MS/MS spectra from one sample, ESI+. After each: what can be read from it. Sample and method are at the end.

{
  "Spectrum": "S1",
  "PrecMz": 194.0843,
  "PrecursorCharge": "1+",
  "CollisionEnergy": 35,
  "peaks": [[58.0658,17],[71.0737,41],[72.0814,525,"C4H10N+ (loss of C3H6O3S)"],[87.0444,34,"C4H7O2+ (loss of C3H9NOS)"],[123.0111,309,"C3H7O3S+ (loss of C4H9N)"],[135.0439,54],[141.0215,40],[147.0805,65],[194.0845,1000,"C7H16NO3S+ precursor"]]
}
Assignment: Ion formula probably C7H16NO3S+. Eluted at 19.9 min.

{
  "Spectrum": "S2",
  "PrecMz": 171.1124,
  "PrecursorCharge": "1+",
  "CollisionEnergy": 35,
  "peaks": [[72.0450,73,"C3H6NO+ (loss of C5H9NO)"],[83.0858,24,"C6H11+ (loss of C2H4N2O2)"],[89.0713,134,"C3H9N2O+ (loss of C5H6O)"],[114.0914,26,"C6H12NO+ (loss of C2H3NO)"],[125.1073,297,"C7H13N2+ (loss of CH2O2)"],[126.0910,21,"C7H12NO+ (loss of CH3NO)"],[142.0862,33,"C7H12NO2+ (loss of CH3N)"],[153.1024,17,"C8H13N2O+ (loss of H2O)"],[154.0862,45,"C8H12NO2+ (loss of NH3)"],[171.1125,1000,"C8H15N2O2+ precursor"]]
}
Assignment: Composition C8H15N2O2+; not identified further. Eluted at 20.7 min.
Possible structures for C8H14N2O2 [M+H]+ (probability): 1,5-diazecane-2,6-dione, O=C1CCCCNC(=O)CCN1 (10%); not listed (90%)

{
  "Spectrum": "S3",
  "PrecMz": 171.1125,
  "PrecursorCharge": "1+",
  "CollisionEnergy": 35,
  "peaks": [[72.0450,63,"C3H6NO+ (loss of C5H9NO)"],[83.0860,36,"C6H11+ (loss of C2H4N2O2)"],[89.0713,135,"C3H9N2O+ (loss of C5H6O)"],[108.0809,15,"C7H10N+ (loss of CH5NO2)"],[114.0916,15,"C6H12NO+ (loss of C2H3NO)"],[125.1074,348,"C7H13N2+ (loss of CH2O2)"],[126.0912,38,"C7H12NO+ (loss of CH3NO)"],[142.0863,26,"C7H12NO2+ (loss of CH3N)"],[153.1021,15,"C8H13N2O+ (loss of H2O)"],[154.0858,48,"C8H12NO2+ (loss of NH3)"],[171.1126,1000,"C8H15N2O2+ precursor"]]
}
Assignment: Composition C8H15N2O2+; not identified further. Eluted at 20.3 min.
Possible structures for C8H14N2O2 [M+H]+ (probability): 1,5-diazecane-2,6-dione, O=C1CCCCNC(=O)CCN1 (10%); not listed (90%)

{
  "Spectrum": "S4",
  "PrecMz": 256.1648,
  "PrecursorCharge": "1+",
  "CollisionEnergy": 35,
  "peaks": [[89.0604,46],[165.1391,45,"C10H17N2+ (loss of C2H5NO3)"],[166.9760,30],[176.1075,39],[193.1334,1000,"C11H17N2O+ (loss of CH5NO2)"],[212.0332,118],[212.1284,104,"C11H18NO3+ (loss of CH4N2)"],[221.1288,83,"C12H17N2O2+ (loss of H2O + NH3)"],[239.1390,787,"C12H19N2O3+ (loss of NH3)"]]
}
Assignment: C12H22N3O3+; most likely C12H18N2O3 as [M+NH4]+. No structure assigned. Eluted at 21.4 min.

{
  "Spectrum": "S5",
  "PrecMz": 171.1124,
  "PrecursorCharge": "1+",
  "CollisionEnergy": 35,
  "peaks": [[72.0450,79,"C3H6NO+ (loss of C5H9NO)"],[83.0861,29,"C6H11+ (loss of C2H4N2O2)"],[89.0714,131,"C3H9N2O+ (loss of C5H6O)"],[108.0811,10],[114.0916,25,"C6H12NO+ (loss of C2H3NO)"],[125.1074,317,"C7H13N2+ (loss of CH2O2)"],[126.0913,28,"C7H12NO+ (loss of CH3NO)"],[142.0865,24,"C7H12NO2+ (loss of CH3N)"],[153.1022,19,"C8H13N2O+ (loss of H2O)"],[154.0860,43,"C8H12NO2+ (loss of NH3)"],[171.1126,1000,"C8H15N2O2+ precursor"]]
}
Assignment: Composition C8H15N2O2+; not identified further. Eluted at 21.1 min.
Possible structures for C8H14N2O2 [M+H]+ (probability): 1,5-diazecane-2,6-dione, O=C1CCCCNC(=O)CCN1 (10%); not listed (90%)

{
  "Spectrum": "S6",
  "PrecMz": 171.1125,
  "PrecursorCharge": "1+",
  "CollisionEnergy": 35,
  "peaks": [[72.0450,74,"C3H6NO+ (loss of C5H9NO)"],[83.0860,32,"C6H11+ (loss of C2H4N2O2)"],[89.0713,146,"C3H9N2O+ (loss of C5H6O)"],[114.0912,14,"C6H12NO+ (loss of C2H3NO)"],[125.1073,332,"C7H13N2+ (loss of CH2O2)"],[126.0916,21,"C7H12NO+ (loss of CH3NO)"],[142.0864,27,"C7H12NO2+ (loss of CH3N)"],[153.1021,16,"C8H13N2O+ (loss of H2O)"],[154.0862,37,"C8H12NO2+ (loss of NH3)"],[171.1125,1000,"C8H15N2O2+ precursor"]]
}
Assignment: Composition C8H15N2O2+; not identified further. Eluted at 19.5 min.
Possible structures for C8H14N2O2 [M+H]+ (probability): 1,5-diazecane-2,6-dione, O=C1CCCCNC(=O)CCN1 (10%); not listed (90%)

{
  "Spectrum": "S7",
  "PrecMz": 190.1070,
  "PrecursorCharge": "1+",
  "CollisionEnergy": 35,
  "peaks": [[62.9467,46],[70.0663,52],[98.0601,350,"C5H8NO+ (loss of C3H8O3)"],[116.0708,1000,"C5H10NO2+ (loss of C3H6O2)"],[149.0233,109],[152.8417,54],[162.0547,97],[190.1079,196,"C8H16NO4+ precursor"]]
}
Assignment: Composition C8H16NO4+; not identified further. Class: Carboxylic acids and derivatives. Eluted at 21.7 min.

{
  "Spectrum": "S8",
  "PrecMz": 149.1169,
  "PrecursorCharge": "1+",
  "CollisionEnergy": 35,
  "peaks": [[59.0499,170,"C3H7O+ (loss of C4H10O2)"],[73.0654,1000,"C4H9O+ (loss of C3H8O2)"],[74.0906,67],[121.0292,79]]
}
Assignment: C7H17O3+; most likely C7H16O3 as [M+H]+. No structure assigned. Class: Organooxygen compounds. Eluted at 19.6 min.
Possible structures for C7H16O3 [M+H]+ (probability): 1-(1-methoxypropan-2-yloxy)propan-2-ol, COCC(C)OCC(C)O (21%); 2-(2-methoxypropoxy)propan-1-ol, COC(C)COC(C)CO (3%); not listed (76%)

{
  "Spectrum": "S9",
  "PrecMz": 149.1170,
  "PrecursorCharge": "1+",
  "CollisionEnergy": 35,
  "peaks": [[59.0500,161,"C3H7O+ (loss of C4H10O2)"],[60.9563,55],[72.9025,59],[73.0655,1000,"C4H9O+ (loss of C3H8O2)"]]
}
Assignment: Composition C7H17O3+; not identified further. Class: Organooxygen compounds. Eluted at 21.7 min.
Possible structures for C7H16O3 [M+H]+ (probability): 1-(1-methoxypropan-2-yloxy)propan-2-ol, COCC(C)OCC(C)O (22%); not listed (78%)

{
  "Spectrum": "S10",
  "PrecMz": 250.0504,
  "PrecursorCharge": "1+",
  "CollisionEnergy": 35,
  "peaks": [[97.0236,38],[160.9666,1000,"C3H6KO3S+ (loss of C4H11NO)"],[227.7847,43],[250.0507,790,"C7H17KNO4S+ precursor"]]
}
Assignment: Composition C7H17KNO4S+; not identified further. Another ion of the same compound would help confirm this. Eluted at 19.5 min.

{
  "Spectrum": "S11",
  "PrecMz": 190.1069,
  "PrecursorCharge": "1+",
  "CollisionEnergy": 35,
  "peaks": [[98.0606,258,"C5H8NO+ (loss of C3H8O3)"],[116.0708,1000,"C5H10NO2+ (loss of C3H6O2)"],[149.0233,95],[162.0546,55],[190.1076,198,"C8H16NO4+ precursor"]]
}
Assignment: Composition C8H16NO4+; not identified further. Class: Carboxylic acids and derivatives. Eluted at 21.2 min.

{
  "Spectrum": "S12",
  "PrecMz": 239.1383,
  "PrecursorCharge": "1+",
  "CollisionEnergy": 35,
  "peaks": [[56.0503,47,"C3H6N+ (loss of C9H13NO3)"],[148.1125,64,"C10H14N+ (loss of C2H5NO3)"],[164.1075,65,"C10H14NO+ (loss of C2H5NO2)"],[165.1385,117,"C10H17N2+ (loss of C2H2O3)"],[166.1230,48,"C10H16NO+ (loss of C2H3NO2)"],[176.1067,104,"C11H14NO+ (loss of CH5NO2)"],[193.1334,1000,"C11H17N2O+ (loss of CH2O2)"],[194.1180,50,"C11H16NO2+ (loss of CH3NO)"],[212.1280,182,"C11H18NO3+ (loss of HCN)"],[221.1277,136,"C12H17N2O2+ (loss of H2O)"],[239.1389,321,"C12H19N2O3+ precursor"]]
}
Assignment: Composition C12H19N2O3+; not identified further. Class: Carboxylic acids and derivatives. Eluted at 20.7 min.
Possible structures for C12H18N2O3 [M+H]+ (probability): O=C(O)C1C2CNCC(C2)C2CCCC(=O)N21 (4%); 2-amino-6-(2-formyl-5-methylpyrrol-1-yl)hexanoic acid, Cc1ccc(C=O)n1CCCCC(N)C(=O)O (in silico) (4%); O=C(O)C1CC2(CN1)CC1(CCCC1)NC2=O (3%); not listed (89%)

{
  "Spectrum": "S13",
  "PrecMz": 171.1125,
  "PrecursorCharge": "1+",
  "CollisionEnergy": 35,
  "peaks": [[72.0448,52,"C3H6NO+ (loss of C5H9NO)"],[83.0857,23,"C6H11+ (loss of C2H4N2O2)"],[89.0713,122,"C3H9N2O+ (loss of C5H6O)"],[108.0812,22,"C7H10N+ (loss of CH5NO2)"],[114.0914,27,"C6H12NO+ (loss of C2H3NO)"],[125.1073,336,"C7H13N2+ (loss of CH2O2)"],[126.0915,46,"C7H12NO+ (loss of CH3NO)"],[142.0862,25,"C7H12NO2+ (loss of CH3N)"],[153.1021,20,"C8H13N2O+ (loss of H2O)"],[154.0858,45,"C8H12NO2+ (loss of NH3)"],[171.1125,1000,"C8H15N2O2+ precursor"]]
}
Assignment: Composition C8H15N2O2+; not identified further. Eluted at 21.6 min.
Possible structures for C8H14N2O2 [M+H]+ (probability): 1,5-diazecane-2,6-dione, O=C1CCCCNC(=O)CCN1 (10%); not listed (90%)

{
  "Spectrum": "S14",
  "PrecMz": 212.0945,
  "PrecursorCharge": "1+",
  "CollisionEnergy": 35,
  "peaks": [[58.0660,5,"C3H8N+ (loss of C4H10O4S)"],[72.0814,20,"C4H10N+ (loss of C3H8O4S)"],[90.0918,73,"C4H12NO+ (loss of C3H6O3S)"],[123.0111,55,"C3H7O3S+ (loss of C4H11NO)"],[168.0687,37,"C5H14NO3S+ (loss of C2H4O)"],[212.0947,1000,"C7H18NO4S+ precursor"]]
}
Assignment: Composition C7H18NO4S+; not identified further. Eluted at 21.5 min.

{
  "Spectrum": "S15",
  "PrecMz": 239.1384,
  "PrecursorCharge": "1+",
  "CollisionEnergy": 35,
  "peaks": [[56.0503,56,"C3H6N+ (loss of C9H13NO3)"],[148.1124,37],[164.1076,45,"C10H14NO+ (loss of C2H5NO2)"],[165.1383,121,"C10H17N2+ (loss of C2H2O3)"],[166.1230,67,"C10H16NO+ (loss of C2H3NO2)"],[176.1070,114,"C11H14NO+ (loss of CH5NO2)"],[193.1334,1000,"C11H17N2O+ (loss of CH2O2)"],[194.1183,62,"C11H16NO2+ (loss of CH3NO)"],[212.1280,203,"C11H18NO3+ (loss of HCN)"],[221.1280,123,"C12H17N2O2+ (loss of H2O)"],[239.1386,349,"C12H19N2O3+ precursor"]]
}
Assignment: Composition C12H19N2O3+; not identified further. Class: Carboxylic acids and derivatives. Eluted at 20.3 min.
Possible structures for C12H18N2O3 [M+H]+ (probability): O=C(O)C1C2CNCC(C2)C2CCCC(=O)N21 (4%); 2-amino-6-(2-formyl-5-methylpyrrol-1-yl)hexanoic acid, Cc1ccc(C=O)n1CCCCC(N)C(=O)O (in silico) (4%); O=C(O)C1CC2(CN1)CC1(CCCC1)NC2=O (3%); not listed (89%)

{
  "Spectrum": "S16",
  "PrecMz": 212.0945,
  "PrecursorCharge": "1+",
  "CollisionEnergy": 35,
  "peaks": [[58.0660,5,"C3H8N+ (loss of C4H10O4S)"],[72.0813,20,"C4H10N+ (loss of C3H8O4S)"],[90.0918,68,"C4H12NO+ (loss of C3H6O3S)"],[123.0111,49,"C3H7O3S+ (loss of C4H11NO)"],[168.0687,32,"C5H14NO3S+ (loss of C2H4O)"],[212.0948,1000,"C7H18NO4S+ precursor"]]
}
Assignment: Composition C7H18NO4S+; not identified further. Class: Organic sulfonic acids and derivatives. Eluted at 21.1 min.

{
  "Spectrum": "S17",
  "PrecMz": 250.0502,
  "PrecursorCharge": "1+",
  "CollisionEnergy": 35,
  "peaks": [[50.9534,288],[93.0378,357,"C3H9OS+ (loss of C4H8KNO3)"],[160.9667,1000,"C3H6KO3S+ (loss of C4H11NO)"],[169.0199,477]]
}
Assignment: Composition C7H17KNO4S+; not identified further. Another ion of the same compound would help confirm this. Eluted at 20.8 min.

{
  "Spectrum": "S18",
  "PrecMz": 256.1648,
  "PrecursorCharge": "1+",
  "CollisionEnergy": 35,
  "peaks": [[136.9968,38],[165.1380,58,"C10H17N2+ (loss of C2H5NO3)"],[166.1235,40,"C10H16NO+ (loss of C2H6N2O2)"],[166.9746,47],[193.1335,1000,"C11H17N2O+ (loss of CH5NO2)"],[212.0334,115],[212.1287,75,"C11H18NO3+ (loss of CH4N2)"],[221.1290,73,"C12H17N2O2+ (loss of H2O + NH3)"],[239.1389,750,"C12H19N2O3+ (loss of NH3)"]]
}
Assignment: C12H22N3O3+; most likely C12H18N2O3 as [M+NH4]+. No structure assigned. Eluted at 20.1 min.

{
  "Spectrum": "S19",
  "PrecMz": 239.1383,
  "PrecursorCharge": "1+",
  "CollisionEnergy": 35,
  "peaks": [[56.0502,41,"C3H6N+ (loss of C9H13NO3)"],[148.1117,36],[164.1066,71,"C10H14NO+ (loss of C2H5NO2)"],[165.1384,141,"C10H17N2+ (loss of C2H2O3)"],[166.1224,79,"C10H16NO+ (loss of C2H3NO2)"],[176.1068,107,"C11H14NO+ (loss of CH5NO2)"],[193.1335,1000,"C11H17N2O+ (loss of CH2O2)"],[194.1182,48,"C11H16NO2+ (loss of CH3NO)"],[212.1278,237,"C11H18NO3+ (loss of HCN)"],[221.1287,128,"C12H17N2O2+ (loss of H2O)"],[239.1387,315,"C12H19N2O3+ precursor"]]
}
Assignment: Composition C12H19N2O3+; not identified further. Eluted at 21.2 min.
Possible structures for C12H18N2O3 [M+H]+ (probability): O=C(O)C1C2CNCC(C2)C2CCCC(=O)N21 (4%); 2-amino-6-(2-formyl-5-methylpyrrol-1-yl)hexanoic acid, Cc1ccc(C=O)n1CCCCC(N)C(=O)O (in silico) (4%); O=C(O)C1CC2(CN1)CC1(CCCC1)NC2=O (3%); not listed (89%)

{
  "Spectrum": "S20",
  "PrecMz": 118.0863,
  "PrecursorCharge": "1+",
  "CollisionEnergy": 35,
  "peaks": [[56.0504,235,"C3H6N+ (loss of C2H6O2)"],[65.9476,219],[74.0471,245],[74.0608,1000,"C3H8NO+ (loss of C2H4O)"],[97.0082,421]]
}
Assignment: Composition C5H12NO2+; not identified further. Eluted at 20.7 min.

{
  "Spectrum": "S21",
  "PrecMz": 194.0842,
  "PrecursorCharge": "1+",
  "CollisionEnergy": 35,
  "peaks": [[58.0657,17],[71.0736,41],[72.0814,553,"C4H10N+ (loss of C3H6O3S)"],[87.0445,32,"C4H7O2+ (loss of C3H9NOS)"],[123.0111,315,"C3H7O3S+ (loss of C4H9N)"],[124.0370,19],[135.0442,103],[141.0217,52],[147.0805,73],[194.0844,1000,"C7H16NO3S+ precursor"]]
}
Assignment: Ion formula probably C7H16NO3S+. Eluted at 19.5 min.

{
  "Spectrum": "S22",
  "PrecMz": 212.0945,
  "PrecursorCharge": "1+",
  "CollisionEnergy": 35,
  "peaks": [[58.0660,5,"C3H8N+ (loss of C4H10O4S)"],[72.0814,20,"C4H10N+ (loss of C3H8O4S)"],[90.0917,68,"C4H12NO+ (loss of C3H6O3S)"],[123.0111,55,"C3H7O3S+ (loss of C4H11NO)"],[168.0686,35,"C5H14NO3S+ (loss of C2H4O)"],[212.0947,1000,"C7H18NO4S+ precursor"]]
}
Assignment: Composition C7H18NO4S+; not identified further. Eluted at 20.3 min.

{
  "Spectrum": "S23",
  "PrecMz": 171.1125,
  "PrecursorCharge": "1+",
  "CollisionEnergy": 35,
  "peaks": [[72.0450,73,"C3H6NO+ (loss of C5H9NO)"],[83.0860,26,"C6H11+ (loss of C2H4N2O2)"],[89.0714,122,"C3H9N2O+ (loss of C5H6O)"],[108.0809,18,"C7H10N+ (loss of CH5NO2)"],[114.0914,18,"C6H12NO+ (loss of C2H3NO)"],[125.1074,307,"C7H13N2+ (loss of CH2O2)"],[126.0913,27,"C7H12NO+ (loss of CH3NO)"],[142.0860,22,"C7H12NO2+ (loss of CH3N)"],[153.1022,16,"C8H13N2O+ (loss of H2O)"],[154.0861,47,"C8H12NO2+ (loss of NH3)"],[171.1126,1000,"C8H15N2O2+ precursor"]]
}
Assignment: Composition C8H15N2O2+; not identified further. Eluted at 19.9 min.
Possible structures for C8H14N2O2 [M+H]+ (probability): 1,5-diazecane-2,6-dione, O=C1CCCCNC(=O)CCN1 (10%); not listed (90%)

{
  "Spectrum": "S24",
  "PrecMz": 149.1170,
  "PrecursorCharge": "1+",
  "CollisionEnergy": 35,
  "peaks": [[58.9893,86],[59.0500,211,"C3H7O+ (loss of C4H10O2)"],[73.0654,1000,"C4H9O+ (loss of C3H8O2)"],[95.9938,65],[121.0287,113],[130.1045,77]]
}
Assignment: C7H17O3+; most likely C7H16O3 as [M+H]+. No structure assigned. Class: Organooxygen compounds. Eluted at 21.3 min.
Possible structures for C7H16O3 [M+H]+ (probability): 1-(1-methoxypropan-2-yloxy)propan-2-ol, COCC(C)OCC(C)O (21%); 2-(2-methoxypropoxy)propan-1-ol, COC(C)COC(C)CO (3%); not listed (76%)

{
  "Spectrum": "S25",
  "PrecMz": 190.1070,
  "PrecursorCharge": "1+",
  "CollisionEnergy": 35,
  "peaks": [[55.9718,55],[98.0604,400,"C5H8NO+ (loss of C3H8O3)"],[104.9247,51],[116.0708,1000,"C5H10NO2+ (loss of C3H6O2)"],[119.9127,59],[127.0762,73,"C7H11O2+ (loss of CH5NO2)"],[149.0243,104],[180.9405,53],[190.1079,199,"C8H16NO4+ precursor"]]
}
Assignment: Composition C8H16NO4+; not identified further. Class: Carboxylic acids and derivatives. Eluted at 19.7 min.

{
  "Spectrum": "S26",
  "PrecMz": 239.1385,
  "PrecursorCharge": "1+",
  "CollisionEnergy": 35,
  "peaks": [[56.0504,58,"C3H6N+ (loss of C9H13NO3)"],[148.1119,42,"C10H14N+ (loss of C2H5NO3)"],[164.1073,68,"C10H14NO+ (loss of C2H5NO2)"],[165.1386,149,"C10H17N2+ (loss of C2H2O3)"],[166.1232,59,"C10H16NO+ (loss of C2H3NO2)"],[176.1072,127,"C11H14NO+ (loss of CH5NO2)"],[193.1335,1000,"C11H17N2O+ (loss of CH2O2)"],[194.1178,68,"C11H16NO2+ (loss of CH3NO)"],[212.1280,221,"C11H18NO3+ (loss of HCN)"],[212.9127,67],[221.1285,130,"C12H17N2O2+ (loss of H2O)"],[239.1389,399,"C12H19N2O3+ precursor"]]
}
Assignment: Composition C12H19N2O3+; not identified further. Eluted at 20.0 min.
Possible structures for C12H18N2O3 [M+H]+ (probability): O=C(O)C1C2CNCC(C2)C2CCCC(=O)N21 (4%); 2-amino-6-(2-formyl-5-methylpyrrol-1-yl)hexanoic acid, Cc1ccc(C=O)n1CCCCC(N)C(=O)O (in silico) (4%); O=C(O)C1CC2(CN1)CC1(CCCC1)NC2=O (3%); not listed (89%)

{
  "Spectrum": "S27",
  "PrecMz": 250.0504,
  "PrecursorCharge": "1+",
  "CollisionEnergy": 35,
  "peaks": [[54.9506,63],[136.0888,82],[160.9665,1000,"C3H6KO3S+ (loss of C4H11NO)"],[250.0506,695,"C7H17KNO4S+ precursor"]]
}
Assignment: Composition C7H17KNO4S+; not identified further. Another ion of the same compound would help confirm this. Eluted at 19.9 min.

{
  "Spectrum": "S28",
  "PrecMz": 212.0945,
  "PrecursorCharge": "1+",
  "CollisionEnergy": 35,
  "peaks": [[58.0660,6,"C3H8N+ (loss of C4H10O4S)"],[72.0814,20,"C4H10N+ (loss of C3H8O4S)"],[90.0918,66,"C4H12NO+ (loss of C3H6O3S)"],[123.0111,53,"C3H7O3S+ (loss of C4H11NO)"],[168.0687,33,"C5H14NO3S+ (loss of C2H4O)"],[212.0948,1000,"C7H18NO4S+ precursor"]]
}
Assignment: Composition C7H18NO4S+; not identified further. Class: Organic sulfonic acids and derivatives. Eluted at 19.7 min.

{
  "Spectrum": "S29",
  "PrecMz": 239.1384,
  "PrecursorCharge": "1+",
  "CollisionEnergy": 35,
  "peaks": [[148.1125,48,"C10H14N+ (loss of C2H5NO3)"],[164.1074,58,"C10H14NO+ (loss of C2H5NO2)"],[165.1385,126,"C10H17N2+ (loss of C2H2O3)"],[166.1233,59,"C10H16NO+ (loss of C2H3NO2)"],[176.1070,141,"C11H14NO+ (loss of CH5NO2)"],[193.1335,1000,"C11H17N2O+ (loss of CH2O2)"],[212.1278,203,"C11H18NO3+ (loss of HCN)"],[221.1290,100,"C12H17N2O2+ (loss of H2O)"],[239.1388,329,"C12H19N2O3+ precursor"]]
}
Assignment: Composition C12H19N2O3+; not identified further. Eluted at 21.6 min.
Possible structures for C12H18N2O3 [M+H]+ (probability): O=C(O)C1C2CNCC(C2)C2CCCC(=O)N21 (4%); 2-amino-6-(2-formyl-5-methylpyrrol-1-yl)hexanoic acid, Cc1ccc(C=O)n1CCCCC(N)C(=O)O (in silico) (4%); O=C(O)C1CC2(CN1)CC1(CCCC1)NC2=O (3%); not listed (89%)

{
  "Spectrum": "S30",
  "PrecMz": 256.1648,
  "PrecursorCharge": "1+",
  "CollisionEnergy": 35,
  "peaks": [[79.9282,33],[166.9761,42],[193.1334,1000,"C11H17N2O+ (loss of CH5NO2)"],[212.0332,110],[212.1289,96,"C11H18NO3+ (loss of CH4N2)"],[239.1389,756,"C12H19N2O3+ (loss of NH3)"]]
}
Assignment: C12H22N3O3+; most likely C12H18N2O3 as [M+NH4]+. No structure assigned. Eluted at 20.6 min.

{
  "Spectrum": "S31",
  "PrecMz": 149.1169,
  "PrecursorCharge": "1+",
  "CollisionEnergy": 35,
  "peaks": [[50.9541,46],[56.0221,54],[59.0499,224,"C3H7O+ (loss of C4H10O2)"],[65.0782,57],[71.8890,57],[73.0654,1000,"C4H9O+ (loss of C3H8O2)"],[75.9454,74],[80.9822,56]]
}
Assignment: C7H17O3+; most likely C7H16O3 as [M+H]+. No structure assigned. Class: Organooxygen compounds. Eluted at 20.9 min.
Possible structures for C7H16O3 [M+H]+ (probability): 1-(1-methoxypropan-2-yloxy)propan-2-ol, COCC(C)OCC(C)O (21%); 2-(2-methoxypropoxy)propan-1-ol, COC(C)COC(C)CO (3%); not listed (76%)

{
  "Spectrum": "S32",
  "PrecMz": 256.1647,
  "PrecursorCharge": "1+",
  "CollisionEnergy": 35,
  "peaks": [[165.1391,51,"C10H17N2+ (loss of C2H5NO3)"],[166.9752,60],[193.1337,1000,"C11H17N2O+ (loss of CH5NO2)"],[194.1191,41],[198.0680,38],[212.0341,97],[212.1294,124,"C11H18NO3+ (loss of CH4N2)"],[221.1289,85,"C12H17N2O2+ (loss of H2O + NH3)"],[239.1389,822,"C12H19N2O3+ (loss of NH3)"]]
}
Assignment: C12H22N3O3+; most likely C12H18N2O3 as [M+NH4]+. No structure assigned. Eluted at 21.0 min.

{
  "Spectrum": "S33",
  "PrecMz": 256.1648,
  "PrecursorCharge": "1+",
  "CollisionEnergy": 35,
  "peaks": [[112.8680,35],[165.1389,79,"C10H17N2+ (loss of C2H5NO3)"],[193.1334,1000,"C11H17N2O+ (loss of CH5NO2)"],[212.1284,39],[221.1292,50,"C12H17N2O2+ (loss of H2O + NH3)"],[230.2033,36],[239.1387,601,"C12H19N2O3+ (loss of NH3)"],[251.2556,39]]
}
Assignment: C12H22N3O3+; most likely C12H18N2O3 as [M+NH4]+. No structure assigned. Eluted at 19.7 min.

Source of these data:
Organism: Mus musculus
Mass spectrometer: Thermo Q Exactive Orbitrap
This injection: genotype: wild type dam; material: fetal brain; time: embryonic day 15; treatment: 13C-glucose infusion of dam for 3 hours; health: normal pregnancy (euglycemic); chromatography: HILIC; SeQuant ZIC-HILIC (150 x 2.1mm,5um)
Data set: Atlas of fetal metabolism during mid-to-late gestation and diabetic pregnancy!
